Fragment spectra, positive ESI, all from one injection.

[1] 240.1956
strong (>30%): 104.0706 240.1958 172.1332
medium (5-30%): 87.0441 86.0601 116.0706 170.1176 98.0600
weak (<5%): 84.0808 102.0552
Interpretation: Composition C14H26NO2+; not identified further. Observed at 4.8 min.
Peaks: m/z 240.1958 C14H26NO2+ (precursor); m/z 172.1332 C9H18NO2+ (loss of C5H8); m/z 170.1176 C9H16NO2+ (loss of C5H10); m/z 116.0706 C5H10NO2+ (loss of C9H16); m/z 104.0706 C4H10NO2+ (loss of C10H16); m/z 98.0600 C5H8NO+ (loss of C9H18O); m/z 87.0441 C4H7O2+ (loss of C10H19N); m/z 86.0601 C4H8NO+ (loss of C10H18O)

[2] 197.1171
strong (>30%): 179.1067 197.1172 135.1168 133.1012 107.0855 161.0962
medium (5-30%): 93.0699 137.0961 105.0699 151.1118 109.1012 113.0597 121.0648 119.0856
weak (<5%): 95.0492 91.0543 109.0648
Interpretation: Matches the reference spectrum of Loliolide. Formula C11H16O3, ion [M+H]+, structure CC1(C)CC(O)CC2(C)OC(=O)C=C12. Observed at 4.9 min.
Peaks: m/z 197.1172 C11H17O3+ (precursor); m/z 179.1067 C11H15O2+ (loss of H2O); m/z 161.0962 C11H13O+ (loss of 2 H2O); m/z 151.1118 C10H15O+ (loss of CH2O2); m/z 137.0961 C9H13O+ (loss of C2H4O2); m/z 135.1168 C10H15+ (loss of CH2O3); m/z 121.0648 C8H9O+ (loss of C3H8O2); m/z 119.0856 C9H11+ (loss of C2H6O3); m/z 113.0597 C6H9O2+ (loss of C5H8O); m/z 109.1012 C8H13+ (loss of C3H4O3); m/z 109.0648 C7H9O+ (loss of C4H8O2); m/z 107.0855 C8H11+ (loss of C3H6O3); m/z 105.0699 C8H9+ (loss of C3H8O3); m/z 95.0492 C6H7O+ (loss of C5H10O2); m/z 93.0699 C7H9+ (loss of C4H8O3); m/z 91.0543 C7H7+ (loss of C4H10O3)

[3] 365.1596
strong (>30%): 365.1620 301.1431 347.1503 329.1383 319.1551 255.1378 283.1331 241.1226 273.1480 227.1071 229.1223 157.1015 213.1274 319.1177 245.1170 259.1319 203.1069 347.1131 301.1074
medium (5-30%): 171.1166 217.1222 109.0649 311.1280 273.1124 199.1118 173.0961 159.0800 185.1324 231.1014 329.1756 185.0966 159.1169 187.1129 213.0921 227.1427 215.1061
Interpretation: Not annotated. Observed at 4.9 min.

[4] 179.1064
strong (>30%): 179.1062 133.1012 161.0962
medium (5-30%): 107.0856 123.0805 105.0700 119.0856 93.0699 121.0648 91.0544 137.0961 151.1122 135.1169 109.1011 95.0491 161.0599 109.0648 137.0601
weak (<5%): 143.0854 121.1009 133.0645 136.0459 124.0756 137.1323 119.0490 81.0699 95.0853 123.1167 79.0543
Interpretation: Composition C11H15O2+; not identified further. Observed at 4.9 min.
Peaks: m/z 179.1062 C11H15O2+ (precursor); m/z 161.0962 C11H13O+ (loss of H2O); m/z 151.1122 C10H15O+ (loss of CO); m/z 143.0854 C11H11+ (loss of 2 H2O); m/z 137.0961 C9H13O+ (loss of C2H2O); m/z 137.0601 C8H9O2+ (loss of C3H6); m/z 135.1169 C10H15+ (loss of CO2); m/z 133.0645 C9H9O+ (loss of C2H6O); m/z 123.0805 C8H11O+ (loss of C3H4O); m/z 121.1009 C9H13+ (loss of C2H2O2); m/z 121.0648 C8H9O+ (loss of C3H6O); m/z 119.0856 C9H11+ (loss of C2H4O2); m/z 119.0490 C8H7O+ (loss of C3H8O); m/z 109.1011 C8H13+ (loss of C3H2O2); m/z 109.0648 C7H9O+ (loss of C4H6O); m/z 107.0856 C8H11+ (loss of C3H4O2); m/z 105.0700 C8H9+ (loss of C3H6O2); m/z 95.0853 C7H11+ (loss of C4H4O2); m/z 95.0491 C6H7O+ (loss of C5H8O); m/z 93.0699 C7H9+ (loss of C4H6O2); m/z 91.0544 C7H7+ (loss of C4H8O2); m/z 81.0699 C6H9+ (loss of C5H6O2)

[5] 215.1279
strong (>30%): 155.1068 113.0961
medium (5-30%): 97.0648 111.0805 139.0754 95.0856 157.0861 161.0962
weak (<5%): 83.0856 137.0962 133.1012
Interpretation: Composition C11H19O4+; not identified further. Observed at 4.9 min.
Peaks: m/z 161.0962 C11H13O+ (loss of 3 H2O); m/z 157.0861 C8H13O3+ (loss of C3H6O); m/z 155.1068 C9H15O2+ (loss of C2H4O2); m/z 139.0754 C8H11O2+ (loss of C3H8O2); m/z 113.0961 C7H13O+ (loss of C4H6O3); m/z 111.0805 C7H11O+ (loss of C4H8O3); m/z 97.0648 C6H9O+ (loss of C5H10O3); m/z 95.0856 C7H11+ (loss of C4H8O4)

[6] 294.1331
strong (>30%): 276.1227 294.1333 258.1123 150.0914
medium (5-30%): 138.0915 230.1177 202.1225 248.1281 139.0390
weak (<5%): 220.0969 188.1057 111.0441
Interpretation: Likely formula C15H19NO5 ([M+H]+, ion C15H20NO5+). Observed at 4.9 min.
Peaks: m/z 294.1333 C15H20NO5+ (precursor); m/z 276.1227 C15H18NO4+ (loss of H2O); m/z 258.1123 C15H16NO3+ (loss of 2 H2O); m/z 248.1281 C14H18NO3+ (loss of CH2O2); m/z 230.1177 C14H16NO2+ (loss of CH2O2 + H2O); m/z 202.1225 C13H16NO+ (loss of C2H4O4); m/z 150.0914 C9H12NO+ (loss of C6H8O4); m/z 139.0390 C7H7O3+ (loss of C8H13NO2); m/z 138.0915 C8H12NO+ (loss of C7H8O4)

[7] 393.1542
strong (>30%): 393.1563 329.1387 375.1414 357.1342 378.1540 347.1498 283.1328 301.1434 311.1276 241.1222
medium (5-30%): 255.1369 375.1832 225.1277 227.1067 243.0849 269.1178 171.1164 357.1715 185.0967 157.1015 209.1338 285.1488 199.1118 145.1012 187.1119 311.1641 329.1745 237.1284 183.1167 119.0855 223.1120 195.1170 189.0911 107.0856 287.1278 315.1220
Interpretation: Composition C20H25O8+; not identified further. Observed at 4.9 min.
Peaks: m/z 393.1563 C20H25O8+ (precursor); m/z 357.1342 C20H21O6+ (loss of 2 H2O); m/z 347.1498 C19H23O6+ (loss of CH2O2); m/z 329.1387 C19H21O5+ (loss of CH2O2 + H2O); m/z 315.1220 C18H19O5+ (loss of C2H6O3); m/z 311.1276 C19H19O4+ (loss of CH6O4); m/z 301.1434 C18H21O4+ (loss of C2H4O4); m/z 287.1278 C17H19O4+ (loss of C3H6O4); m/z 285.1488 C18H21O3+ (loss of C2H4O5); m/z 283.1328 C18H19O3+ (loss of C2H6O5); m/z 269.1178 C17H17O3+ (loss of C3H8O5); m/z 241.1222 C16H17O2+ (loss of C4H8O6); m/z 237.1284 C17H17O+ (loss of C3H8O7); m/z 227.1067 C15H15O2+ (loss of C5H10O6); m/z 225.1277 C16H17O+ (loss of C4H8O7); m/z 223.1120 C16H15O+ (loss of C4H10O7); m/z 199.1118 C14H15O+ (loss of C6H10O7); m/z 195.1170 C15H15+ (loss of C5H10O8); m/z 189.0911 C12H13O2+; m/z 187.1119 C13H15O+; m/z 185.0967 C13H13O+; m/z 183.1167 C14H15+; m/z 171.1164 C13H15+; m/z 157.1015 C12H13+; m/z 119.0855 C9H11+; m/z 107.0856 C8H11+
Ranked candidates for C20H24O8 [M+H]+: CC1=CC(=O)C(O)C2(C)C1CC1OC(=O)C(C)C(CC(=O)O)C13COC(=O)C23 (0.07); CC1C(=O)OC2CC34C5CC(C(C)(C)C)C36CC(=O)OC6OC4(C(=O)O5)C21O (0.06); CC1C(=O)OC2C1C13OC4OC(=O)CC45C(C(C)(C)C)CC(OC1=O)C35C2O (0.04); none of these (0.83)

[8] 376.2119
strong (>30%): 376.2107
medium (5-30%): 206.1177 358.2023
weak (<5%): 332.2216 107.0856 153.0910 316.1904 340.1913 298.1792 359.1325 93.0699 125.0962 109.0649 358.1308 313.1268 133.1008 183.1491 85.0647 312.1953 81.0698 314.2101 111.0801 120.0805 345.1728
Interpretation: Composition C21H30NO5+; not identified further. Observed at 4.9 min.
Peaks: m/z 376.2107 C21H30NO5+ (precursor); m/z 358.2023 C21H28NO4+ (loss of H2O); m/z 340.1913 C21H26NO3+ (loss of 2 H2O); m/z 332.2216 C20H30NO3+ (loss of CO2); m/z 316.1904 C19H26NO3+ (loss of C2H4O2); m/z 312.1953 C20H26NO2+ (loss of CH2O2 + H2O); m/z 298.1792 C19H24NO2+ (loss of C2H6O3); m/z 206.1177 C12H16NO2+ (loss of C9H14O3); m/z 153.0910 C9H13O2+; m/z 125.0962 C8H13O+; m/z 109.0649 C7H9O+; m/z 107.0856 C8H11+; m/z 93.0699 C7H9+; m/z 85.0647 C5H9O+

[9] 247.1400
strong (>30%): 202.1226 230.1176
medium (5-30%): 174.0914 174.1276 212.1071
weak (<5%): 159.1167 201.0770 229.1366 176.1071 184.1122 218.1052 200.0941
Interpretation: Unknown. Observed at 5.0 min.

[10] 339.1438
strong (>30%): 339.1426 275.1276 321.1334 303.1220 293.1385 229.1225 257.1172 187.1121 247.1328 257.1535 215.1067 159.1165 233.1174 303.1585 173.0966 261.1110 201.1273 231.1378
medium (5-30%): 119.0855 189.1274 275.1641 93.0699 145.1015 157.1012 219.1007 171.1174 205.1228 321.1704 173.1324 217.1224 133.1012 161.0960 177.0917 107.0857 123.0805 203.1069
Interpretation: Likely formula C17H22O7 ([M+H]+, ion C17H23O7+). Observed at 5.0 min.
Peaks: m/z 339.1426 C17H23O7+ (precursor); m/z 321.1334 C17H21O6+ (loss of H2O); m/z 303.1220 C17H19O5+ (loss of 2 H2O); m/z 293.1385 C16H21O5+ (loss of CH2O2); m/z 275.1276 C16H19O4+ (loss of CH2O2 + H2O); m/z 257.1172 C16H17O3+ (loss of CH6O4); m/z 247.1328 C15H19O3+ (loss of C2H4O4); m/z 233.1174 C14H17O3+ (loss of C3H6O4); m/z 231.1378 C15H19O2+ (loss of C2H4O5); m/z 229.1225 C15H17O2+ (loss of C2H6O5); m/z 219.1007 C13H15O3+ (loss of C4H8O4); m/z 217.1224 C14H17O2+ (loss of C3H6O5); m/z 215.1067 C14H15O2+ (loss of C3H8O5); m/z 205.1228 C13H17O2+ (loss of C4H6O5); m/z 203.1069 C13H15O2+ (loss of C4H8O5); m/z 201.1273 C14H17O+ (loss of C3H6O6); m/z 189.1274 C13H17O+ (loss of C4H6O6); m/z 187.1121 C13H15O+ (loss of C4H8O6); m/z 177.0917 C11H13O2+ (loss of C6H10O5); m/z 173.1324 C13H17+ (loss of C4H6O7); m/z 173.0966 C12H13O+ (loss of C5H10O6); m/z 171.1174 C13H15+ (loss of C4H8O7); m/z 161.0960 C11H13O+ (loss of C6H10O6); m/z 159.1165 C12H15+ (loss of C5H8O7); m/z 157.1012 C12H13+ (loss of C5H10O7); m/z 123.0805 C8H11O+; m/z 119.0855 C9H11+; m/z 107.0857 C8H11+; m/z 93.0699 C7H9+

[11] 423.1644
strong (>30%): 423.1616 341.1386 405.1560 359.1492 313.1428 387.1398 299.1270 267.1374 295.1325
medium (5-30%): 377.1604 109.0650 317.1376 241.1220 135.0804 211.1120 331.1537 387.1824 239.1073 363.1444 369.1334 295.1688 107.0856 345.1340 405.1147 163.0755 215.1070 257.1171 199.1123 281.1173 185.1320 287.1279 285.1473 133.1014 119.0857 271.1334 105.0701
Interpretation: Unknown. Observed at 5.0 min.

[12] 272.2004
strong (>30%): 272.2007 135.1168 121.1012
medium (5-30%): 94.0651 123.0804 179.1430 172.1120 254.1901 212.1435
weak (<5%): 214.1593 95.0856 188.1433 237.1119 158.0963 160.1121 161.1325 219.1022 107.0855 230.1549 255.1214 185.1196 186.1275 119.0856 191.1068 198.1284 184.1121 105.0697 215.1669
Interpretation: Composition C18H26NO+; not identified further. Observed at 5.0 min.
Peaks: m/z 272.2007 C18H26NO+ (precursor); m/z 254.1901 C18H24N+ (loss of H2O); m/z 230.1549 C15H20NO+ (loss of C3H6); m/z 214.1593 C15H20N+ (loss of C3H6O); m/z 212.1435 C15H18N+ (loss of C3H8O); m/z 188.1433 C13H18N+ (loss of C5H8O); m/z 179.1430 C12H19O+ (loss of C6H7N); m/z 172.1120 C12H14N+ (loss of C6H12O); m/z 161.1325 C12H17+ (loss of C6H9NO); m/z 160.1121 C11H14N+ (loss of C7H12O); m/z 158.0963 C11H12N+ (loss of C7H14O); m/z 135.1168 C10H15+ (loss of C8H11NO); m/z 123.0804 C8H11O+ (loss of C10H15N); m/z 121.1012 C9H13+ (loss of C9H13NO); m/z 107.0855 C8H11+ (loss of C10H15NO); m/z 95.0856 C7H11+ (loss of C11H15NO); m/z 94.0651 C6H8N+ (loss of C12H18O)

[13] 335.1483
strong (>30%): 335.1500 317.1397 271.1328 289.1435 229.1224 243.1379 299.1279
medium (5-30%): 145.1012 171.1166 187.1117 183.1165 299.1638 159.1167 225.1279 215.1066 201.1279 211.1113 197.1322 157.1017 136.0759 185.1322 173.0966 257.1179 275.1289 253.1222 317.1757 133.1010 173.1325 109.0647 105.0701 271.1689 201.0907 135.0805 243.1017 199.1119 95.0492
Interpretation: Composition C18H23O6+; not identified further. Observed at 5.1 min.
Peaks: m/z 335.1500 C18H23O6+ (precursor); m/z 317.1397 C18H21O5+ (loss of H2O); m/z 299.1279 C18H19O4+ (loss of 2 H2O); m/z 289.1435 C17H21O4+ (loss of CH2O2); m/z 275.1289 C16H19O4+ (loss of C2H4O2); m/z 271.1328 C17H19O3+ (loss of CH2O2 + H2O); m/z 257.1179 C16H17O3+ (loss of C2H6O3); m/z 253.1222 C17H17O2+ (loss of CH6O4); m/z 243.1379 C16H19O2+ (loss of C2H4O4); m/z 243.1017 C15H15O3+ (loss of C3H8O3); m/z 229.1224 C15H17O2+ (loss of C3H6O4); m/z 225.1279 C16H17O+ (loss of C2H6O5); m/z 215.1066 C14H15O2+ (loss of C4H8O4); m/z 211.1113 C15H15O+ (loss of C3H8O5); m/z 201.1279 C14H17O+ (loss of C4H6O5); m/z 201.0907 C13H13O2+ (loss of C5H10O4); m/z 199.1119 C14H15O+ (loss of C4H8O5); m/z 197.1322 C15H17+ (loss of C3H6O6); m/z 187.1117 C13H15O+ (loss of C5H8O5); m/z 185.1322 C14H17+ (loss of C4H6O6); m/z 183.1165 C14H15+ (loss of C4H8O6); m/z 173.1325 C13H17+ (loss of C5H6O6); m/z 173.0966 C12H13O+ (loss of C6H10O5); m/z 171.1166 C13H15+ (loss of C5H8O6); m/z 159.1167 C12H15+ (loss of C6H8O6); m/z 157.1017 C12H13+ (loss of C6H10O6); m/z 135.0805 C9H11O+; m/z 109.0647 C7H9O+; m/z 105.0701 C8H9+; m/z 95.0492 C6H7O+

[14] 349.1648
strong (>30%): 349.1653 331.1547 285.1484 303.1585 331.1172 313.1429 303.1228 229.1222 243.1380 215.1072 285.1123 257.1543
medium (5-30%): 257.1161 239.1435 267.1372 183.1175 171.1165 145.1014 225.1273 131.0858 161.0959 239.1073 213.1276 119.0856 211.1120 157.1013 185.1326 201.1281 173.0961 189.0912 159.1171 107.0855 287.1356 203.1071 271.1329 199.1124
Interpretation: Likely formula C19H24O6 ([M+H]+, ion C19H25O6+). Observed at 5.1 min.
Peaks: m/z 349.1653 C19H25O6+ (precursor); m/z 331.1547 C19H23O5+ (loss of H2O); m/z 313.1429 C19H21O4+ (loss of 2 H2O); m/z 303.1585 C18H23O4+ (loss of CH2O2); m/z 303.1228 C17H19O5+ (loss of C2H6O); m/z 285.1484 C18H21O3+ (loss of CH2O2 + H2O); m/z 285.1123 C17H17O4+ (loss of C2H8O2); m/z 271.1329 C17H19O3+ (loss of C2H6O3); m/z 267.1372 C18H19O2+ (loss of CH6O4); m/z 257.1543 C17H21O2+ (loss of C2H4O4); m/z 243.1380 C16H19O2+ (loss of C3H6O4); m/z 239.1435 C17H19O+ (loss of C2H6O5); m/z 239.1073 C16H15O2+ (loss of C3H10O4); m/z 229.1222 C15H17O2+ (loss of C4H8O4); m/z 225.1273 C16H17O+ (loss of C3H8O5); m/z 215.1072 C14H15O2+ (loss of C5H10O4); m/z 213.1276 C15H17O+ (loss of C4H8O5); m/z 211.1120 C15H15O+ (loss of C4H10O5); m/z 203.1071 C13H15O2+ (loss of C6H10O4); m/z 201.1281 C14H17O+ (loss of C5H8O5); m/z 199.1124 C14H15O+ (loss of C5H10O5); m/z 189.0912 C12H13O2+ (loss of C7H12O4); m/z 185.1326 C14H17+ (loss of C5H8O6); m/z 183.1175 C14H15+ (loss of C5H10O6); m/z 173.0961 C12H13O+ (loss of C7H12O5); m/z 171.1165 C13H15+ (loss of C6H10O6); m/z 161.0959 C11H13O+ (loss of C8H12O5); m/z 159.1171 C12H15+ (loss of C7H10O6); m/z 157.1013 C12H13+ (loss of C7H12O6); m/z 131.0858 C10H11+; m/z 119.0856 C9H11+; m/z 107.0855 C8H11+

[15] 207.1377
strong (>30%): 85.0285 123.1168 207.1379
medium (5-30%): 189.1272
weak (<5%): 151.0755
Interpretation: Composition C13H19O2+; not identified further. Observed at 5.1 min.
Peaks: m/z 207.1379 C13H19O2+ (precursor); m/z 189.1272 C13H17O+ (loss of H2O); m/z 151.0755 C9H11O2+ (loss of C4H8); m/z 123.1168 C9H15+ (loss of C4H4O2); m/z 85.0285 C4H5O2+ (loss of C9H14)

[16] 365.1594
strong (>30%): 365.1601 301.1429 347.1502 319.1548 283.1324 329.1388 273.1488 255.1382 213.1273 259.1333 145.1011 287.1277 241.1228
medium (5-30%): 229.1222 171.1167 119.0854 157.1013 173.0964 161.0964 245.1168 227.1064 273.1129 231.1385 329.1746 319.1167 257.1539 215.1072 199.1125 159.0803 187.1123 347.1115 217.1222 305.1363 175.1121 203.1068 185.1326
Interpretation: Composition C19H25O7+; not identified further. Observed at 5.2 min.
Peaks: m/z 365.1601 C19H25O7+ (precursor); m/z 347.1502 C19H23O6+ (loss of H2O); m/z 329.1388 C19H21O5+ (loss of 2 H2O); m/z 319.1548 C18H23O5+ (loss of CH2O2); m/z 319.1167 C17H19O6+ (loss of C2H6O); m/z 301.1429 C18H21O4+ (loss of CH2O2 + H2O); m/z 287.1277 C17H19O4+ (loss of C2H6O3); m/z 283.1324 C18H19O3+ (loss of CH6O4); m/z 273.1488 C17H21O3+ (loss of C2H4O4); m/z 273.1129 C16H17O4+ (loss of C3H8O3); m/z 259.1333 C16H19O3+ (loss of C3H6O4); m/z 257.1539 C17H21O2+ (loss of C2H4O5); m/z 255.1382 C17H19O2+ (loss of C2H6O5); m/z 245.1168 C15H17O3+ (loss of C4H8O4); m/z 241.1228 C16H17O2+ (loss of C3H8O5); m/z 231.1385 C15H19O2+ (loss of C4H6O5); m/z 229.1222 C15H17O2+ (loss of C4H8O5); m/z 227.1064 C15H15O2+ (loss of C4H10O5); m/z 217.1222 C14H17O2+ (loss of C5H8O5); m/z 215.1072 C14H15O2+ (loss of C5H10O5); m/z 213.1273 C15H17O+ (loss of C4H8O6); m/z 203.1068 C13H15O2+ (loss of C6H10O5); m/z 199.1125 C14H15O+ (loss of C5H10O6); m/z 187.1123 C13H15O+ (loss of C6H10O6); m/z 185.1326 C14H17+ (loss of C5H8O7); m/z 175.1121 C12H15O+ (loss of C7H10O6); m/z 173.0964 C12H13O+ (loss of C7H12O6); m/z 171.1167 C13H15+ (loss of C6H10O7); m/z 161.0964 C11H13O+; m/z 159.0803 C11H11O+; m/z 157.1013 C12H13+; m/z 119.0854 C9H11+

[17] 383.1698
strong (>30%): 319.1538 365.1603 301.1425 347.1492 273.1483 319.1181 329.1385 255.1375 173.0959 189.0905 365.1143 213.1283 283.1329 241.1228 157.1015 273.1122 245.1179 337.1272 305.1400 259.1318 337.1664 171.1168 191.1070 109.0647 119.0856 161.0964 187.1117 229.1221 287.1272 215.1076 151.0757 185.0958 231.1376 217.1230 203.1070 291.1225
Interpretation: Likely formula C19H26O8 ([M+H]+, ion C19H27O8+). Observed at 5.2 min.
Peaks: m/z 365.1603 C19H25O7+ (loss of H2O); m/z 347.1492 C19H23O6+ (loss of 2 H2O); m/z 337.1272 C17H21O7+ (loss of C2H6O); m/z 329.1385 C19H21O5+ (loss of 3 H2O); m/z 319.1538 C18H23O5+ (loss of CH2O2 + H2O); m/z 319.1181 C17H19O6+ (loss of C2H8O2); m/z 301.1425 C18H21O4+ (loss of CH6O4); m/z 291.1225 C16H19O5+ (loss of C3H8O3); m/z 287.1272 C17H19O4+ (loss of C2H8O4); m/z 283.1329 C18H19O3+ (loss of CH8O5); m/z 273.1483 C17H21O3+ (loss of C2H6O5); m/z 273.1122 C16H17O4+ (loss of C3H10O4); m/z 259.1318 C16H19O3+ (loss of C3H8O5); m/z 255.1375 C17H19O2+ (loss of C2H8O6); m/z 245.1179 C15H17O3+ (loss of C4H10O5); m/z 241.1228 C16H17O2+ (loss of C3H10O6); m/z 231.1376 C15H19O2+ (loss of C4H8O6); m/z 229.1221 C15H17O2+ (loss of C4H10O6); m/z 217.1230 C14H17O2+ (loss of C5H10O6); m/z 215.1076 C14H15O2+ (loss of C5H12O6); m/z 213.1283 C15H17O+ (loss of C4H10O7); m/z 203.1070 C13H15O2+ (loss of C6H12O6); m/z 191.1070 C12H15O2+ (loss of C7H12O6); m/z 189.0905 C12H13O2+ (loss of C7H14O6); m/z 187.1117 C13H15O+ (loss of C6H12O7); m/z 185.0958 C13H13O+ (loss of C6H14O7); m/z 173.0959 C12H13O+; m/z 171.1168 C13H15+; m/z 161.0964 C11H13O+; m/z 157.1015 C12H13+; m/z 151.0757 C9H11O2+; m/z 119.0856 C9H11+; m/z 109.0647 C7H9O+

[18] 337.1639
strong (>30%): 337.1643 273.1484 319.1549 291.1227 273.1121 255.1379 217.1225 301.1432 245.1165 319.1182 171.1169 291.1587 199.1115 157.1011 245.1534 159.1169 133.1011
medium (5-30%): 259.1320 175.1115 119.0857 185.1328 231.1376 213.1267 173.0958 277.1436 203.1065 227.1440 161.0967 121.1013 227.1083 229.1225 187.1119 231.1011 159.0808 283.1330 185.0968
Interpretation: Composition C18H25O6+; not identified further. Possibly an in-source product of scan 17. Observed at 5.2 min.
Peaks: m/z 337.1643 C18H25O6+ (precursor); m/z 319.1549 C18H23O5+ (loss of H2O); m/z 301.1432 C18H21O4+ (loss of 2 H2O); m/z 291.1587 C17H23O4+ (loss of CH2O2); m/z 291.1227 C16H19O5+ (loss of C2H6O); m/z 283.1330 C18H19O3+ (loss of 3 H2O); m/z 277.1436 C16H21O4+ (loss of C2H4O2); m/z 273.1484 C17H21O3+ (loss of CH2O2 + H2O); m/z 273.1121 C16H17O4+ (loss of C2H8O2); m/z 259.1320 C16H19O3+ (loss of C2H6O3); m/z 255.1379 C17H19O2+ (loss of CH6O4); m/z 245.1534 C16H21O2+ (loss of C2H4O4); m/z 245.1165 C15H17O3+ (loss of C3H8O3); m/z 231.1376 C15H19O2+ (loss of C3H6O4); m/z 231.1011 C14H15O3+ (loss of C4H10O3); m/z 229.1225 C15H17O2+ (loss of C3H8O4); m/z 227.1440 C16H19O+ (loss of C2H6O5); m/z 217.1225 C14H17O2+ (loss of C4H8O4); m/z 213.1267 C15H17O+ (loss of C3H8O5); m/z 203.1065 C13H15O2+ (loss of C5H10O4); m/z 199.1115 C14H15O+ (loss of C4H10O5); m/z 187.1119 C13H15O+ (loss of C5H10O5); m/z 185.1328 C14H17+ (loss of C4H8O6); m/z 185.0968 C13H13O+ (loss of C5H12O5); m/z 175.1115 C12H15O+ (loss of C6H10O5); m/z 173.0958 C12H13O+ (loss of C6H12O5); m/z 171.1169 C13H15+ (loss of C5H10O6); m/z 161.0967 C11H13O+ (loss of C7H12O5); m/z 159.1169 C12H15+ (loss of C6H10O6); m/z 159.0808 C11H11O+ (loss of C7H14O5); m/z 157.1011 C12H13+ (loss of C6H12O6); m/z 121.1013 C9H13+; m/z 119.0857 C9H11+

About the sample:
Source given for the study: environmental samples
Instrument: Q Exactive
Preparation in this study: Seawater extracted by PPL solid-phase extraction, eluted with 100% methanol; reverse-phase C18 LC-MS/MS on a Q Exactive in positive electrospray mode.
Sample: method: C18 reverse phase, positive ESI, Q Exactive; extract: PPL solid-phase extraction, methanol elution; latitude and longitude as deposited: 34.85 N, 121.59 W; material: seawater dissolved organic matter
Project: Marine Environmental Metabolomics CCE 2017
